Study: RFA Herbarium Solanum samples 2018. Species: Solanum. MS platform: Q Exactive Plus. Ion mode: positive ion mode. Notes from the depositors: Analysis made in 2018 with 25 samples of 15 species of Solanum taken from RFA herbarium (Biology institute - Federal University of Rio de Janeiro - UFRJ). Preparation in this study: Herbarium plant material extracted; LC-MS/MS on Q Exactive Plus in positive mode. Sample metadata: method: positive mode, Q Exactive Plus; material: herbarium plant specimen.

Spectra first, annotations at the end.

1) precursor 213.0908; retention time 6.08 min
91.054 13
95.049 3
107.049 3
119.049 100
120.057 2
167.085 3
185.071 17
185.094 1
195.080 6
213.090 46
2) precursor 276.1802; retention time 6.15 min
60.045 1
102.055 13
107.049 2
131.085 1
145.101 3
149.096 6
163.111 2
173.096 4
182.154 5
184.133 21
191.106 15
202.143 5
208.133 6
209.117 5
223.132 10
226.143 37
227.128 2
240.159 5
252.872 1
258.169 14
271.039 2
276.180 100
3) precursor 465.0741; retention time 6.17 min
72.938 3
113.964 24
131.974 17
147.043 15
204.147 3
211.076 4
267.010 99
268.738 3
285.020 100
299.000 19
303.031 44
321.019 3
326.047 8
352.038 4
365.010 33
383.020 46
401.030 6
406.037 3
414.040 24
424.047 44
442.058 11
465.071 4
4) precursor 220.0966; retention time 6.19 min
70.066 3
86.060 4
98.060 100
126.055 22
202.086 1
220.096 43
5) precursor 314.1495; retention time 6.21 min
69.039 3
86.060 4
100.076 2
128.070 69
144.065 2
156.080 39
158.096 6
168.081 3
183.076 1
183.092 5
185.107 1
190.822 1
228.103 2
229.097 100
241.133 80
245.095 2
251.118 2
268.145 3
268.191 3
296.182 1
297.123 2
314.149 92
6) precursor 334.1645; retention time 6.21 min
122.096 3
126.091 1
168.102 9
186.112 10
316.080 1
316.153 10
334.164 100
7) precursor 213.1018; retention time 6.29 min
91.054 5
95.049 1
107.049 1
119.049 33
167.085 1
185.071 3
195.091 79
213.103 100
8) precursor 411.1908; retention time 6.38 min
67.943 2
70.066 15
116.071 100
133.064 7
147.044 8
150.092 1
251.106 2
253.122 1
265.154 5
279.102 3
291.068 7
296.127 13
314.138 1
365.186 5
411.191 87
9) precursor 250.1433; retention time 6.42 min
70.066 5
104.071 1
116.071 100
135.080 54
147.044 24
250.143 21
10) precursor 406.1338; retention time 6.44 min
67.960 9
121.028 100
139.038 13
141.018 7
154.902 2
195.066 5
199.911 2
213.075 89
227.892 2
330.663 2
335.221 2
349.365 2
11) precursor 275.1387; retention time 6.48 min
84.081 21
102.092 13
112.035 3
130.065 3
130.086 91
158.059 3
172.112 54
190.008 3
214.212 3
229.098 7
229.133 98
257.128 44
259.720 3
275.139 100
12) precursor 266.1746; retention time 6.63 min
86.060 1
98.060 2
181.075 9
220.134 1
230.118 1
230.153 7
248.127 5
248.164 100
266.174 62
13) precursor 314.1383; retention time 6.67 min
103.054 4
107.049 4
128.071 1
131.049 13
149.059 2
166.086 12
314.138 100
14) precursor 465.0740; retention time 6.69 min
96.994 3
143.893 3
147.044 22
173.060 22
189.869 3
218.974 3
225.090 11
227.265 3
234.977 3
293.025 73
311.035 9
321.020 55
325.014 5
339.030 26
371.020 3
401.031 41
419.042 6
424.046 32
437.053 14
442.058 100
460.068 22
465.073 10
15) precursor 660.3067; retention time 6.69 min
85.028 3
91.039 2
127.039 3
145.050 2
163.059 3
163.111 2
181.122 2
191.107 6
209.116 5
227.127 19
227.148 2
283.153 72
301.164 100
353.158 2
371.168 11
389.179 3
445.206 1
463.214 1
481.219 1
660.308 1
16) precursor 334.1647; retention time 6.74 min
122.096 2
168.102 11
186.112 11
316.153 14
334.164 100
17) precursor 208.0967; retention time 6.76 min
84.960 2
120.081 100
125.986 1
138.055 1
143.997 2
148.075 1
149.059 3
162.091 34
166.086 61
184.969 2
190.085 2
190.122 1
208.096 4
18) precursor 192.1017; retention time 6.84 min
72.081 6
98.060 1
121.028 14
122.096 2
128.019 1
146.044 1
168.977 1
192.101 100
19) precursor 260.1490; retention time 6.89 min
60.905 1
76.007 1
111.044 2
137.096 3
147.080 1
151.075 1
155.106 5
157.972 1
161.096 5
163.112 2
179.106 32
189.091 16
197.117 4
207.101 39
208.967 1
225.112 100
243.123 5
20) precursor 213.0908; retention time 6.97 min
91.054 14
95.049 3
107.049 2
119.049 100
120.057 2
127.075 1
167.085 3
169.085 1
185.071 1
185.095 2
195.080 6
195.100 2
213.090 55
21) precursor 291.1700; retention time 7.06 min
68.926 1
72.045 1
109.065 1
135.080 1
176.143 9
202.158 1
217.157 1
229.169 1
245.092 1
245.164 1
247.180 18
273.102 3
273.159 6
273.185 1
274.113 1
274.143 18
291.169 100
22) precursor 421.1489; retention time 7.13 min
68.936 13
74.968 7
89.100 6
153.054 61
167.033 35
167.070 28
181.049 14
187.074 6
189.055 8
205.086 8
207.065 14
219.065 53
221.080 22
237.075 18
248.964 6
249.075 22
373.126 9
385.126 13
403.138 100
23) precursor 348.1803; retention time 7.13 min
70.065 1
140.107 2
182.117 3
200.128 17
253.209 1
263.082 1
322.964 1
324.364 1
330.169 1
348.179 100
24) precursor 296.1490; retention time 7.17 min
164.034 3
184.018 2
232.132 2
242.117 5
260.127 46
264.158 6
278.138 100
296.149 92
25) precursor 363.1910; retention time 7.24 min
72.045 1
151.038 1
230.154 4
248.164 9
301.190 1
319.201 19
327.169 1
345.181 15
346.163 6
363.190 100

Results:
1 (213.0908): Composition C14H13O2+; not identified further. Likely class: Stilbenes. Confidence 1.00.
Annotated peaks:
  213.090 = C14H13O2+ (precursor)
  195.080 = C14H11O+ (loss of H2O)
  119.049 = C8H7O+ (loss of C6H6O)
  91.054 = C7H7+
2 (276.1802): Likely formula C13H25NO5 ([M+H]+, ion C13H26NO5+).
Annotated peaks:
  276.180 = C13H26NO5+ (precursor)
  258.169 = C13H24NO4+ (loss of H2O)
  240.159 = C13H22NO3+ (loss of 2 H2O)
  227.128 = C12H19O4+ (loss of CH7NO)
  226.143 = C12H20NO3+ (loss of CH6O2)
  223.132 = C13H19O3+ (loss of 2 H2O + NH3)
  209.117 = C12H17O3+ (loss of CH9NO2)
  208.133 = C12H18NO2+ (loss of CH8O3)
  202.143 = C10H20NO3+ (loss of C3H6O2)
  191.106 = C12H15O2+ (loss of CH11NO3)
  184.133 = C10H18NO2+ (loss of C3H8O3)
  182.154 = C11H20NO+ (loss of C2H6O4)
  173.096 = C12H13O+
  163.111 = C11H15O+
  149.096 = C10H13O+
  145.101 = C11H13+
  107.049 = C7H7O+
  102.055 = C4H8NO2+
3 (465.0741): No annotation.
4 (220.0966): Composition C12H14NO3+; not identified further. Confidence 0.99.
Annotated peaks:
  220.096 = C12H14NO3+ (precursor)
  126.055 = C6H8NO2+ (loss of C6H6O)
  98.060 = C5H8NO+
5 (314.1495): Likely formula C17H19N3O3 ([M+H]+, ion C17H20N3O3+).
Annotated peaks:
  314.149 = C17H20N3O3+ (precursor)
  241.133 = C15H17N2O+ (loss of C2H3NO2)
  229.097 = C13H13N2O2+ (loss of C4H7NO)
  183.092 = C12H11N2+
  158.096 = C11H12N+
  156.080 = C11H10N+
  128.070 = C6H10NO2+
  86.060 = C4H8NO+
6 (334.1645): Composition C18H24NO5+; not identified further. Confidence 0.99.
Annotated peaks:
  334.164 = C18H24NO5+ (precursor)
  316.153 = C18H22NO4+ (loss of H2O)
  186.112 = C9H16NO3+
  168.102 = C9H14NO2+
  126.091 = C7H12NO+
  122.096 = C8H12N+
7 (213.1018): Likely formula C13H12N2O ([M+H]+, ion C13H13N2O+). Confidence 0.92.
Annotated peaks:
  213.103 = C13H13N2O+ (precursor)
  195.091 = C13H11N2+ (loss of H2O)
  119.049 = C8H7O+ (loss of C5H6N2)
  91.054 = C7H7+
8 (411.1908): Likely formula C23H26N2O5 ([M+H]+, ion C23H27N2O5+). Likely class: Carboxylic acids and derivatives. Confidence 0.75.
Annotated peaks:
  411.191 = C23H27N2O5+ (precursor)
  365.186 = C22H25N2O3+ (loss of CH2O2)
  296.127 = C18H18NO3+
  265.154 = C14H21N2O3+
  147.044 = C9H7O2+
  133.064 = C9H9O+
  116.071 = C5H10NO2+
  70.066 = C4H8N+
9 (250.1433): Composition C14H20NO3+; not identified further.
Annotated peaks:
  250.143 = C14H20NO3+ (precursor)
  147.044 = C9H7O2+
  135.080 = C9H11O+
  116.071 = C5H10NO2+
  70.066 = C4H8N+
10 (406.1338): Likely formula C16H20O11 ([M+NH4]+, ion C16H24NO11+). Confidence 1.00.
Annotated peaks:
  213.075 = C10H13O5+
  195.066 = C10H11O4+
  141.018 = C6H5O4+
  139.038 = C7H7O3+
  121.028 = C7H5O2+
11 (275.1387): Likely formula C15H18N2O3 ([M+H]+, ion C15H19N2O3+).
Annotated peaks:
  275.139 = C15H19N2O3+ (precursor)
  257.128 = C15H17N2O2+ (loss of H2O)
  229.133 = C14H17N2O+ (loss of CH2O2)
  172.112 = C12H14N+
  130.086 = C6H12NO2+
  102.092 = C5H12NO+
  84.081 = C5H10N+
Chance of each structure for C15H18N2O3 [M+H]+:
  CC(C)C(NCC(=O)c1c[nH]c2ccccc12)C(=O)O (in silico) (0.12)
  something else (0.88)
12 (266.1746): Likely formula C15H23NO3 ([M+H]+, ion C15H24NO3+).
Annotated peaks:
  266.174 = C15H24NO3+ (precursor)
  248.164 = C15H22NO2+ (loss of H2O)
  230.153 = C15H20NO+ (loss of 2 H2O)
Chance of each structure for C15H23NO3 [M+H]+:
  CC(C)c1ccc(C(O)CNCCCC(=O)O)cc1 (0.26)
  2-(hexylamino)-3-(4-hydroxyphenyl)propanoic acid, CCCCCCNC(Cc1ccc(O)cc1)C(=O)O (0.04)
  something else (0.70)
13 (314.1383): Composition C18H20NO4+; not identified further. Confidence 0.99.
Annotated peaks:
  314.138 = C18H20NO4+ (precursor)
  166.086 = C9H12NO2+
  149.059 = C9H9O2+
  131.049 = C9H7O+
  128.071 = C6H10NO2+
  107.049 = C7H7O+
  103.054 = C8H7+
14 (465.0740): No confident match or formula.
15 (660.3067): Likely formula C27H46O17 ([M+NH4]+, ion C27H50NO17+).
Annotated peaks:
  660.308 = C27H50NO17+ (precursor)
  301.164 = C15H25O6+
  283.153 = C15H23O5+
  227.127 = C12H19O4+
  209.116 = C12H17O3+
  191.107 = C12H15O2+
16 (334.1647): Composition C18H24NO5+; not identified further.
Annotated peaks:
  334.164 = C18H24NO5+ (precursor)
  316.153 = C18H22NO4+ (loss of H2O)
  186.112 = C9H16NO3+
  168.102 = C9H14NO2+
  122.096 = C8H12N+
17 (208.0967): [M+H]+ of C11H13NO3: N-acetylphenylalanine, CC(=O)NC(Cc1ccccc1)C(=O)O.
Annotated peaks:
  208.096 = C11H14NO3+ (precursor)
  166.086 = C9H12NO2+ (loss of C2H2O)
  162.091 = C10H12NO+ (loss of CH2O2)
  120.081 = C8H10N+ phenylalanine immonium
Chance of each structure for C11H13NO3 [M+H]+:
  N-acetylphenylalanine, CC(=O)NC(Cc1ccccc1)C(=O)O (0.92)
  something else (0.08)
18 (192.1017): Composition C11H14NO2+; not identified further. Confidence 0.98.
Annotated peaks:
  192.101 = C11H14NO2+ (precursor)
  122.096 = C8H12N+ (loss of C3H2O2)
  121.028 = C7H5O2+ (loss of C4H9N)
  98.060 = C5H8NO+ (loss of C6H6O)
  72.081 = C4H10N+
19 (260.1490): Composition C12H22NO5+; not identified further. Confidence 1.00.
Annotated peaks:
  243.123 = C12H19O5+ (loss of NH3)
  225.112 = C12H17O4+ (loss of H2O + NH3)
  207.101 = C12H15O3+ (loss of 2 H2O + NH3)
  197.117 = C11H17O3+ (loss of CH5NO2)
  189.091 = C12H13O2+ (loss of H9NO3)
  179.106 = C11H15O2+ (loss of CH7NO3)
  161.096 = C11H13O+ (loss of CH9NO4)
  155.106 = C9H15O2+
20 (213.0908): Composition C14H13O2+; not identified further. Likely class: Stilbenes. Confidence 1.00.
Annotated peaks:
  213.090 = C14H13O2+ (precursor)
  195.080 = C14H11O+ (loss of H2O)
  119.049 = C8H7O+ (loss of C6H6O)
  91.054 = C7H7+
21 (291.1700): Likely formula C16H22N2O3 ([M+H]+, ion C16H23N2O3+). Confidence 0.97.
Annotated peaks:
  291.169 = C16H23N2O3+ (precursor)
  274.143 = C16H20NO3+ (loss of NH3)
  273.159 = C16H21N2O2+ (loss of H2O)
  247.180 = C15H23N2O+ (loss of CO2)
  245.164 = C15H21N2O+ (loss of CH2O2)
  229.169 = C15H21N2+ (loss of CH2O3)
  176.143 = C12H18N+
  109.065 = C7H9O+
  72.045 = C3H6NO+
22 (421.1489): Likely formula C21H24O9 ([M+H]+, ion C21H25O9+).
Annotated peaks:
  403.138 = C21H23O8+ (loss of H2O)
  249.075 = C13H13O5+
  237.075 = C12H13O5+
  221.080 = C12H13O4+
  219.065 = C12H11O4+
  207.065 = C11H11O4+
  205.086 = C12H13O3+
  189.055 = C11H9O3+
  187.074 = C12H11O2+
  181.049 = C9H9O4+
  167.070 = C9H11O3+
  167.033 = C8H7O4+
  153.054 = C8H9O3+
23 (348.1803): Likely formula C19H25NO5 ([M+H]+, ion C19H26NO5+).
Annotated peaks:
  348.179 = C19H26NO5+ (precursor)
  330.169 = C19H24NO4+ (loss of H2O)
  200.128 = C10H18NO3+
  182.117 = C10H16NO2+
  140.107 = C8H14NO+
  70.065 = C4H8N+
Chance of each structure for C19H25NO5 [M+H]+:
  CC(Oc1ccccc1)C(=O)N1CCC(C2OCCC2C(=O)O)CC1 (0.14)
  3-Tropoyloxy-6-acetoxytropane, CC(=O)OC1CC2CC(OC(=O)C(CO)c3ccccc3)CC1N2C (0.05)
  CC(C)CC1OC(=O)C(Cc2ccccc2)OC(=O)C(C)N(C)C1=O (in silico) (0.04)
  CC(C)C1NC(=O)C(C(C)C)OC(=O)C(Cc2ccccc2)OC1=O (in silico) (0.03)
  something else (0.74)
24 (296.1490): Likely formula C15H21NO5 ([M+H]+, ion C15H22NO5+).
Annotated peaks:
  296.149 = C15H22NO5+ (precursor)
  278.138 = C15H20NO4+ (loss of H2O)
  260.127 = C15H18NO3+ (loss of 2 H2O)
  242.117 = C15H16NO2+ (loss of 3 H2O)
25 (363.1910): Composition C19H27N2O5+; not identified further. Confidence 0.96.
Annotated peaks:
  363.190 = C19H27N2O5+ (precursor)
  346.163 = C19H24NO5+ (loss of NH3)
  345.181 = C19H25N2O4+ (loss of H2O)
  319.201 = C18H27N2O3+ (loss of CO2)
  301.190 = C18H25N2O2+ (loss of CH2O3)
  248.164 = C15H22NO2+
  230.154 = C15H20NO+
  72.045 = C3H6NO+
Chance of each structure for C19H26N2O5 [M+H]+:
  NC(CC(=O)O)C(=O)C(CCCCC1NCCc2ccccc21)C(=O)O (in silico) (0.07)
  Saussureamine C, C=C1CCC2C(CNC(CC(N)=O)C(=O)O)C(=O)OC2C2C(=C)CCC12 (0.06)
  something else (0.87)
